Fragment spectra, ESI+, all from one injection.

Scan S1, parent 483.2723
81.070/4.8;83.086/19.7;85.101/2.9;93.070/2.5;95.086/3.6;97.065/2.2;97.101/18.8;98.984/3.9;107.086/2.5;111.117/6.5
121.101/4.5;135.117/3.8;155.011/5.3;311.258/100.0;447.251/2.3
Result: Likely formula C22H43O9P ([M+H]+, ion C22H44O9P+). Likely class: Glycerophospholipids. It comes off at 618 s.
Peaks: 81.070 = C6H9+; 83.086 = C6H11+; 97.101 = C7H13+; 111.117 = C8H15+; 121.101 = C9H13+; 155.011 = C3H8O5P+; 311.258 = C19H35O3+

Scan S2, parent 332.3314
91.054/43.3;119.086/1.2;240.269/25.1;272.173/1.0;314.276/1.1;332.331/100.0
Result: Ion formula C23H42N+; adduct and structure open. Likely class: Benzene and substituted derivatives. It comes off at 638 s.
Peaks: 91.054 = C7H7+; 240.269 = C16H34N+ loss of C7H8; 332.331 = precursor

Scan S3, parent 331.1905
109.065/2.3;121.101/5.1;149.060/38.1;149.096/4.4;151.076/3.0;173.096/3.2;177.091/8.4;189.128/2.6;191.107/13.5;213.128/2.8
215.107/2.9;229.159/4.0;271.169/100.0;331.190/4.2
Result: Ion formula C20H27O4+; adduct and structure open. It comes off at 622 s.
Peaks: 121.101 = C9H13+; 149.060 = C9H9O2+; 149.096 = C10H13O+; 177.091 = C11H13O2+; 191.107 = C12H15O2+; 229.159 = C16H21O+; 271.169 = C18H23O2+ loss of C2H4O2; 331.190 = precursor

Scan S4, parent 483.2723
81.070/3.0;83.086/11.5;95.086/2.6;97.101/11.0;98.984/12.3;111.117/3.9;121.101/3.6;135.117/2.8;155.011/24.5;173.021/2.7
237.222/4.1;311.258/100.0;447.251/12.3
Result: Likely formula C22H43O9P ([M+H]+, ion C22H44O9P+). It comes off at 631 s.
Peaks: 83.086 = C6H11+; 97.101 = C7H13+; 98.984 = H4O4P+; 155.011 = C3H8O5P+; 237.222 = C16H29O+; 311.258 = C19H35O3+; 447.251 = C22H40O7P+ loss of 2 H2O

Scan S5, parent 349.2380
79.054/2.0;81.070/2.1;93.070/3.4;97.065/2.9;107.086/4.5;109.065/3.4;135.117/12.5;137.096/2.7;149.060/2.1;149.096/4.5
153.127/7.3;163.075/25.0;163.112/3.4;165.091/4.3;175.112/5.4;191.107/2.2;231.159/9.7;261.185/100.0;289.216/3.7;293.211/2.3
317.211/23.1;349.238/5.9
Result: Ion formula C21H33O4+; adduct and structure open. It comes off at 660 s.
Peaks: 107.086 = C8H11+; 135.117 = C10H15+; 149.096 = C10H13O+; 153.127 = C10H17O+; 163.075 = C10H11O2+; 165.091 = C10H13O2+; 175.112 = C12H15O+; 231.159 = C12H23O4+; 261.185 = C17H25O2+ loss of C4H8O2; 317.211 = C20H29O3+ loss of CH4O; 349.238 = precursor

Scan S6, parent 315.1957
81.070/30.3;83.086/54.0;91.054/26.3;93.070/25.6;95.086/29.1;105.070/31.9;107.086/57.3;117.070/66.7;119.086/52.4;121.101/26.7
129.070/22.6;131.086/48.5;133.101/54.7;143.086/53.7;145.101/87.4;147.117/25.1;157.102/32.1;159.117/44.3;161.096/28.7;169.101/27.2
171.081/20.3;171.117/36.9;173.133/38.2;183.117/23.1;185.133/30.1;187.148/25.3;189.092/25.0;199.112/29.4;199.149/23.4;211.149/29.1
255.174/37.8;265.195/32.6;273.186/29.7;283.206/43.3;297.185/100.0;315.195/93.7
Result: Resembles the [M+H-H2O]+ spectrum of FA 20:5;O (m/z 301.2162); the precursor differs by +O -H2. Ion formula C20H27O3+. Likely change: CH2 oxidized to a carbonyl. The formula is firmer than the structure. It comes off at 653 s.
Peaks: 81.070 = C6H9+; 83.086 = C6H11+; 91.054 = C7H7+; 93.070 = C7H9+; 95.086 = C7H11+; 105.070 = C8H9+; 107.086 = C8H11+; 117.070 = C9H9+; 119.086 = C9H11+; 121.101 = C9H13+; 129.070 = C10H9+; 131.086 = C10H11+; 133.101 = C10H13+; 143.086 = C11H11+; 145.101 = C11H13+; 147.117 = C11H15+; 157.102 = C12H13+; 159.117 = C12H15+; 161.096 = C11H13O+; 169.101 = C13H13+; 171.081 = C12H11O+; 171.117 = C13H15+; 173.133 = C13H17+; 183.117 = C14H15+; 185.133 = C14H17+; 187.148 = C14H19+; 199.112 = C14H15O+; 199.149 = C15H19+; 255.174 = C18H23O+ loss of C2H4O2; 297.185 = C20H25O2+ loss of H2O; 315.195 = precursor

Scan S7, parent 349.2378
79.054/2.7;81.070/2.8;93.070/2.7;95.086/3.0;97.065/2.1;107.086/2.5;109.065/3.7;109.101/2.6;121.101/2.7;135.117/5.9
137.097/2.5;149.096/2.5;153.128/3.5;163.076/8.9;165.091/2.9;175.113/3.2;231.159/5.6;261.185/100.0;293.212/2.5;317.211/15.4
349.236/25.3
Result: Likely formula C21H32O4 ([M+H]+, ion C21H33O4+). It comes off at 651 s.
Peaks: 135.117 = C10H15+; 163.076 = C10H11O2+; 231.159 = C12H23O4+; 261.185 = C17H25O2+ loss of C4H8O2; 317.211 = C20H29O3+ loss of CH4O; 349.236 = precursor

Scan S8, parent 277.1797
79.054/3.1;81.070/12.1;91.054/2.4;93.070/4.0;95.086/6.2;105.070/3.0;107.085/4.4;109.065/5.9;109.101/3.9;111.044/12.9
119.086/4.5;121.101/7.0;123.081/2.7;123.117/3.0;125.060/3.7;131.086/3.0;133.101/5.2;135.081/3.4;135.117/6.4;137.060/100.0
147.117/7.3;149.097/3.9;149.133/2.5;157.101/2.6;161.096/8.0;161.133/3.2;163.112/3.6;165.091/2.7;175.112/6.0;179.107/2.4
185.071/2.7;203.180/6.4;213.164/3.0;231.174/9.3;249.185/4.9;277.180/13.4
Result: Ion formula C17H25O3+; adduct and structure open. It comes off at 641 s.
Peaks: 81.070 = C6H9+; 95.086 = C7H11+; 107.085 = C8H11+; 109.065 = C7H9O+; 111.044 = C6H7O2+; 119.086 = C9H11+; 121.101 = C9H13+; 133.101 = C10H13+; 135.117 = C10H15+; 137.060 = C8H9O2+; 147.117 = C11H15+; 161.096 = C11H13O+; 175.112 = C12H15O+; 203.180 = C15H23+ loss of C2H2O3; 231.174 = C16H23O+ loss of CH2O2; 249.185 = C16H25O2+ loss of CO; 277.180 = precursor

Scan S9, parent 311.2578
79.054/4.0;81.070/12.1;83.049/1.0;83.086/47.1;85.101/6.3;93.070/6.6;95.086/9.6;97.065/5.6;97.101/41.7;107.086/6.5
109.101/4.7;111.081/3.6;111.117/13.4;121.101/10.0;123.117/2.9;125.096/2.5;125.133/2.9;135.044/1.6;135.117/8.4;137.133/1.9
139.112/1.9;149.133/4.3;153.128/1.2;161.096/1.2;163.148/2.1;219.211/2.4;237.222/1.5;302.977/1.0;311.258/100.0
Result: Ion formula C19H35O3+; adduct and structure open. It comes off at 620 s.
Peaks: 79.054 = C6H7+; 81.070 = C6H9+; 83.086 = C6H11+; 85.101 = C6H13+; 93.070 = C7H9+; 95.086 = C7H11+; 97.065 = C6H9O+; 97.101 = C7H13+; 107.086 = C8H11+; 109.101 = C8H13+; 111.081 = C7H11O+; 111.117 = C8H15+; 121.101 = C9H13+; 123.117 = C9H15+; 125.096 = C8H13O+; 125.133 = C9H17+; 135.117 = C10H15+; 137.133 = C10H17+; 139.112 = C9H15O+; 149.133 = C11H17+; 163.148 = C12H19+; 219.211 = C16H27+ loss of C3H8O3; 311.258 = precursor

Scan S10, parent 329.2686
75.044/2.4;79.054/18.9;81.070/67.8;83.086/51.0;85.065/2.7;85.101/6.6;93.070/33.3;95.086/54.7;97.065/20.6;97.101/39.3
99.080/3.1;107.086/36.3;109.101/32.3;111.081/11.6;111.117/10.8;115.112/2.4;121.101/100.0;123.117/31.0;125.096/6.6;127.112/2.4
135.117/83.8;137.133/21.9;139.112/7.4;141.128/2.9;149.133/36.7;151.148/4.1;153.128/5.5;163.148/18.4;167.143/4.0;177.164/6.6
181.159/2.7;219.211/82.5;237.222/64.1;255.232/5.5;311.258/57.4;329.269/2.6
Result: Ion formula C19H37O4+; adduct and structure open. It comes off at 613 s.
Peaks: 79.054 = C6H7+; 81.070 = C6H9+; 83.086 = C6H11+; 85.101 = C6H13+; 93.070 = C7H9+; 95.086 = C7H11+; 97.065 = C6H9O+; 97.101 = C7H13+; 107.086 = C8H11+; 109.101 = C8H13+; 111.081 = C7H11O+; 111.117 = C8H15+; 121.101 = C9H13+; 123.117 = C9H15+; 125.096 = C8H13O+; 135.117 = C10H15+; 137.133 = C10H17+; 139.112 = C9H15O+; 149.133 = C11H17+; 151.148 = C11H19+; 153.128 = C10H17O+; 163.148 = C12H19+; 167.143 = C11H19O+; 177.164 = C13H21+; 219.211 = C16H27+; 237.222 = C16H29O+ loss of C3H8O3; 255.232 = C16H31O2+ loss of C3H6O2; 311.258 = C19H35O3+ loss of H2O; 329.269 = precursor

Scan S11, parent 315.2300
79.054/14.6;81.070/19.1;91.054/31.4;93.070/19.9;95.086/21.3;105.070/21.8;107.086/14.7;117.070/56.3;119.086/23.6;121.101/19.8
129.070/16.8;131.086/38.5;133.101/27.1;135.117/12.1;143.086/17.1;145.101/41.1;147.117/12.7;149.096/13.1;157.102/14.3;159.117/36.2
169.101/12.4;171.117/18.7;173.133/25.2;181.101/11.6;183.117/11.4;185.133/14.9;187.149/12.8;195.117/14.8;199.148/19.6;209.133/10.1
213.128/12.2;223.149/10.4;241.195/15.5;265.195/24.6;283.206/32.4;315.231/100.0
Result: [M+Na]+ of C19H32O2. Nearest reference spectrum 14-(hydroxymethyl)-5,9-dimethyltetracyclo[11.2.1.0,.0,]hexadecan-5-ol, CC1(O)CCCC2(C)C1CCC13CC(CO)C(CCC12)C3; the fit is partial, so an isomer is as likely. It comes off at 636 s.
Peaks: 79.054 = C6H7+; 81.070 = C6H9+; 91.054 = C7H7+; 93.070 = C7H9+; 95.086 = C7H11+; 105.070 = C8H9+; 107.086 = C8H11+; 117.070 = C9H9+; 119.086 = C9H11+; 121.101 = C9H13+; 129.070 = C10H9+; 131.086 = C10H11+; 133.101 = C10H13+; 135.117 = C10H15+; 143.086 = C11H11+; 145.101 = C11H13+; 147.117 = C11H15+; 149.096 = C10H13O+; 157.102 = C12H13+; 159.117 = C12H15+; 171.117 = C13H15+; 173.133 = C13H17+; 315.231 = precursor

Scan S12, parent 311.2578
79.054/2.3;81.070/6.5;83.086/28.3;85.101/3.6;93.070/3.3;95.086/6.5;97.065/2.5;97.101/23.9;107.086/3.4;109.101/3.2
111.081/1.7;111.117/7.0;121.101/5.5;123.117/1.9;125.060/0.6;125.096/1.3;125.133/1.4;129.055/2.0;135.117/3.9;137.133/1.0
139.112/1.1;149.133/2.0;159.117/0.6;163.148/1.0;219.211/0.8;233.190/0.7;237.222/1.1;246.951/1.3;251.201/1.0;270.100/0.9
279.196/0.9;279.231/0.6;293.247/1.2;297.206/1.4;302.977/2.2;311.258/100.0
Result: Ion formula C19H35O3+; adduct and structure open. Likely class: Glycerolipids. It comes off at 626 s.
Peaks: 79.054 = C6H7+; 81.070 = C6H9+; 83.086 = C6H11+; 85.101 = C6H13+; 93.070 = C7H9+; 95.086 = C7H11+; 97.065 = C6H9O+; 97.101 = C7H13+; 107.086 = C8H11+; 109.101 = C8H13+; 111.081 = C7H11O+; 111.117 = C8H15+; 121.101 = C9H13+; 123.117 = C9H15+; 125.096 = C8H13O+; 125.133 = C9H17+; 129.055 = C6H9O3+; 135.117 = C10H15+; 149.133 = C11H17+; 293.247 = C19H33O2+ loss of H2O; 311.258 = precursor

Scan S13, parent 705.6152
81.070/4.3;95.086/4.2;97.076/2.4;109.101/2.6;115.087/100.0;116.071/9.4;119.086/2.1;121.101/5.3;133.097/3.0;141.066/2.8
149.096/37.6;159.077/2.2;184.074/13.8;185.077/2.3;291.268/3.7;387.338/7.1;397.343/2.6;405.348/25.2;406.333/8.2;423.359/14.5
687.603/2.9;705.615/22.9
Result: Likely formula C43H80N2O5 ([M+H]+, ion C43H81N2O5+). Likely class: Carboxylic acids and derivatives. It comes off at 642 s.
Candidates for C43H80N2O5 [M+H]+, with the chance of each: CCCCCCCCC=CCCCCCCCC(=O)OC(CCCCCCCC=CCCCCCCCC)CC(=O)NC(CCCN)C(=O)O (in silico): 0.19; CCCCCCCCC=CCCCCCCCC(=O)OC(C=CCCCCCCCC)CCCCCCCCC(=O)NC(CCCN)C(=O)O: 0.06; none of these: 0.75
Peaks: 81.070 = C6H9+; 95.086 = C7H11+; 115.087 = C5H11N2O+; 116.071 = C5H10NO2+; 121.101 = C9H13+; 149.096 = C10H13O+; 184.074 = C9H12O4+•; 387.338 = C25H43N2O+; 405.348 = C25H45N2O2+; 406.333 = C25H44NO3+; 423.359 = C25H47N2O3+; 705.615 = precursor

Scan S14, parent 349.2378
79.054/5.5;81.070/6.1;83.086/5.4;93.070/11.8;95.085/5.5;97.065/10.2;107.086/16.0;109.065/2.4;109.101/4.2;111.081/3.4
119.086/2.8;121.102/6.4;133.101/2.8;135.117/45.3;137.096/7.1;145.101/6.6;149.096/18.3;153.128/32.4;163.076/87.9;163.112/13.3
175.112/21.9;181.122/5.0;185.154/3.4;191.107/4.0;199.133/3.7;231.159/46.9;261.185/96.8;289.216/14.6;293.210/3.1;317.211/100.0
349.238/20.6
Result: Likely formula C21H32O4 ([M+H]+, ion C21H33O4+). It comes off at 669 s.
Peaks: 79.054 = C6H7+; 81.070 = C6H9+; 83.086 = C6H11+; 93.070 = C7H9+; 95.085 = C7H11+; 97.065 = C6H9O+; 107.086 = C8H11+; 109.101 = C8H13+; 121.102 = C9H13+; 135.117 = C10H15+; 137.096 = C9H13O+; 145.101 = C11H13+; 149.096 = C10H13O+; 153.128 = C10H17O+; 163.076 = C10H11O2+; 163.112 = C11H15O+; 175.112 = C12H15O+; 181.122 = C11H17O2+; 231.159 = C12H23O4+; 261.185 = C17H25O2+ loss of C4H8O2; 289.216 = C19H29O2+ loss of C2H4O2; 317.211 = C20H29O3+ loss of CH4O; 349.238 = precursor

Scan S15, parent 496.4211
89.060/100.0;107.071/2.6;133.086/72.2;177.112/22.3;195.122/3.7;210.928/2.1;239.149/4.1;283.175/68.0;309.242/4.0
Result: Likely formula C26H54O7 ([M+NH4]+, ion C26H58NO7+). It comes off at 675 s.
Candidates for C26H54O7 [M+NH4]+, with the chance of each: 3,6,9,12,15,18-Hexaoxadotriacontan-1-ol, CCCCCCCCCCCCCCOCCOCCOCCOCCOCCOCCO: 0.30; CCCCCCCCCCCCC(C)OCCOCCOCCOCCOCCOCCO (in silico): 0.07; none of these: 0.63
Peaks: 239.149 = C10H23O6+; 283.175 = C12H27O7+

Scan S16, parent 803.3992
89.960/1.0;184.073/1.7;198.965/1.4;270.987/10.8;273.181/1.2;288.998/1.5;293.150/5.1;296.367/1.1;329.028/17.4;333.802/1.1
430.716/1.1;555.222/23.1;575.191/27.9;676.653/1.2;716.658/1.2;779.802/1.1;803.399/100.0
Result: Unknown. It comes off at 698 s.

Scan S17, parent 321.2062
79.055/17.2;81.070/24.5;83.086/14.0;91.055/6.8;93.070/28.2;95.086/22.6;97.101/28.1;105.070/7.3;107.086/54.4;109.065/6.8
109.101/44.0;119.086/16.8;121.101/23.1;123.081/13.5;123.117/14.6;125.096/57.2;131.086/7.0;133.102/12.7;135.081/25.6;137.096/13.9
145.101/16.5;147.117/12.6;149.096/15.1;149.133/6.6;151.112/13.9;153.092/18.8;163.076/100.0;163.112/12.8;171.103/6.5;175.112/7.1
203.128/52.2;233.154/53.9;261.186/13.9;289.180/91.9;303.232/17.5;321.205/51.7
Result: Likely formula C19H28O4 ([M+H]+, ion C19H29O4+). It comes off at 641 s.
Peaks: 79.055 = C6H7+; 81.070 = C6H9+; 83.086 = C6H11+; 91.055 = C7H7+; 93.070 = C7H9+; 95.086 = C7H11+; 97.101 = C7H13+; 105.070 = C8H9+; 107.086 = C8H11+; 109.065 = C7H9O+; 109.101 = C8H13+; 119.086 = C9H11+; 121.101 = C9H13+; 123.081 = C8H11O+; 123.117 = C9H15+; 125.096 = C8H13O+; 131.086 = C10H11+; 133.102 = C10H13+; 135.081 = C9H11O+; 137.096 = C9H13O+; 145.101 = C11H13+; 147.117 = C11H15+; 149.096 = C10H13O+; 149.133 = C11H17+; 151.112 = C10H15O+; 153.092 = C9H13O2+; 163.076 = C10H11O2+; 163.112 = C11H15O+; 171.103 = C9H15O3+; 175.112 = C12H15O+; 203.128 = C10H19O4+; 233.154 = C15H21O2+ loss of C4H8O2; 261.186 = C17H25O2+ loss of C2H4O2; 289.180 = C18H25O3+ loss of CH4O; 321.205 = precursor

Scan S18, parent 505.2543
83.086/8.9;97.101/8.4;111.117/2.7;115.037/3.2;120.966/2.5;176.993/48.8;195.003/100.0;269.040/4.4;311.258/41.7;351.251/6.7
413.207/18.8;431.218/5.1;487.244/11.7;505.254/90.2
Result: Lipid LPG 16:1 (C22H43O9P, [M+Na]+); chains and positions are not fixed. It comes off at 624 s.
Peaks: 83.086 = C6H11+; 97.101 = C7H13+; 176.993 = C3H7NaO5P+; 195.003 = C3H9NaO6P+; 311.258 = C19H35O3+; 351.251 = C19H36NaO4+; 413.207 = C19H35NaO6P+ loss of C3H8O3; 431.218 = C19H37NaO7P+ loss of C3H6O2; 487.244 = C22H41NaO8P+ loss of H2O; 505.254 = precursor

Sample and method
Source: Pseudo-nitzschia hasleana
Acquired on: Q-Exactive
Extract: unfiltered
Material: culture dissolved organic matter
Title: Pseudonitzschia Metabolomes
